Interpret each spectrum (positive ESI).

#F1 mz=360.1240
280.1644 (100, C17H23NNaO+ loss of SO3), 360.1255 (91, C17H23NNaO4S+ precursor), 281.1699 (33), 325.1086 (10), 138.0249 (9), 153.1456 (8), 233.1544 (7, C15H21O2+), 159.0638 (6, C7H11O4+), 243.0970 (6, C13H16NaO3+), 297.9937 (6), 223.1092 (6), 285.1403 (6), 168.1395 (5), 229.9275 (5), 89.0556 (5), 249.0757 (5), 297.8594 (5), 281.0256 (5), 163.0734 (5), 308.9602 (5)
Call: C17H23NNaO4S+; most likely C17H23NO4S as [M+Na]+. No structure assigned. Class: Morphinans. This ion alone may not settle the call. RT 146 s.

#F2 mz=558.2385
204.0848 (100, C8H14NO5+), 186.0753 (50, C8H12NO4+), 366.1362 (11, C14H24NO10+), 412.1817 (11, C16H30NO11+), 144.0634 (9, C6H10NO3+), 187.0752 (8, C12H11O2+), 168.0634 (7, C8H10NO3+), 298.2616 (7), 204.0482 (7, C7H10NO6+), 367.1366 (7), 502.5569 (6), 205.0882 (6), 350.1478 (5), 126.0525 (4), 337.1173 (4), 83.0451 (3), 108.0405 (3), 351.1377 (3), 138.0546 (3), 145.0676 (3)
Call: C22H40NO15+; most likely C22H39NO15 as [M+H]+. No structure assigned. Class: Organooxygen compounds. RT 43 s.
Structure candidates for C22H39NO15 [M+H]+, most likely first: CCOC1OC(CO)C(OC2OC(CO)C(O)C(O)C2O)C(OC2OC(C)C(O)C(O)C2O)C1NC(C)=O (0.08) | CCOC1OC(CO)C(O)C(OC2OC(CO)C(O)C(O)C2OC2OC(C)C(O)C(O)C2O)C1NC(C)=O (in silico) (0.06) | CCOC1OC(CO)C(O)C(OC2OC(CO)C(O)C(O)C2NC(C)=O)C1OC1OC(C)C(O)C(O)C1O (in silico) (0.03) | something else (0.83)

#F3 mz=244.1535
244.1557 (100, C12H22NO4+ precursor), 185.0810 (85, C9H13O4+ loss of C3H9N), 85.0238 (39), 186.0923 (15), 83.0455 (15), 101.0539 (9), 131.0891 (8), 187.0266 (6)
Call: Ion formula C12H22NO4+; adduct and structure open. Class: Fatty Acyls. RT 120 s.

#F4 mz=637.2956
637.2960 (100, C31H45N2O12+ precursor), 258.1865 (35, C17H24NO+), 434.2182 (7, C23H32NO7+), 259.1884 (6), 435.2273 (2, C19H35N2O9+), 199.1154 (2), 284.0512 (2), 612.0649 (1), 246.9677 (1), 210.0208 (1), 303.0687 (1), 501.4642 (1), 266.1298 (1), 435.1207 (1), 462.1291 (1)
Call: C31H45N2O12+; most likely C31H44N2O12 as [M+H]+. No structure assigned. Class: Morphinans. RT 133 s.

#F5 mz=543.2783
331.2231 (100, C21H31O3+), 295.2046 (35, C21H27O+), 313.2219 (33), 367.2508 (33), 349.2341 (29, C21H33O4+), 332.2321 (20), 301.2141 (18, C20H29O2+), 314.2188 (14), 205.1201 (13, C13H17O2+), 319.2265 (12, C20H31O3+), 185.1257 (11), 364.2083 (10), 459.1429 (10), 330.2429 (9), 212.1460 (9), 500.1613 (9), 121.0971 (8), 253.1939 (8, C19H25+), 302.2121 (8), 317.2513 (8), 490.2480 (8), 181.1124 (7)
Call: Ion formula C27H43O11+; adduct and structure open. RT 176 s.
Structure candidates for C27H42O11 [M+H]+, most likely first: Cortolone-3-glucuronide, CC12CC(OC3OC(C(=O)O)C(O)C(O)C3O)CCC1CCC1C2C(=O)CC2(C)C1CCC2(O)C(O)CO (0.14) | something else (0.86)

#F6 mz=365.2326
347.2209 (100, C21H31O4+ loss of H2O), 329.2155 (85), 311.2025 (33, C21H27O2+ loss of 3 H2O), 269.1896 (24, C19H25O+ loss of C2H8O4), 317.2103 (23, C20H29O3+ loss of CH4O2), 299.2025 (22), 348.2283 (20), 365.2338 (16, C21H33O5+ precursor), 301.2160 (14, C20H29O2+ loss of CH2O2 + H2O), 330.2283 (14), 152.0837 (14), 147.0773 (14), 163.0768 (13), 149.1311 (12, C11H17+), 225.1651 (12), 150.0910 (11), 175.1088 (11), 229.1154 (10), 217.1289 (10), 257.1534 (9), 270.1879 (9), 252.1951 (9)
Call: Ion formula C21H33O5+; adduct and structure open. RT 180 s.
Structure candidates for C21H32O5 [M+H]+, most likely first: Tetrahydrocortisone, CC12CCC(O)CC1CCC1C2C(=O)CC2(C)C1CCC2(O)C(=O)CO (0.10) | 5beta-dihydrocortisol, CC12CCC(=O)CC1CCC1C2C(O)CC2(C)C1CCC2(O)C(=O)CO (0.09) | 18-Hydroxy-11-dehydrotetrahydrocorticosterone, CC12CCC(O)CC1CCC1C2C(=O)CC2(CO)C(C(=O)CO)CCC12 (0.07) | something else (0.74)

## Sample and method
Organism: Homo sapiens
MS platform: maXis
Sample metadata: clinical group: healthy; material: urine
Project: DrugMetabolism
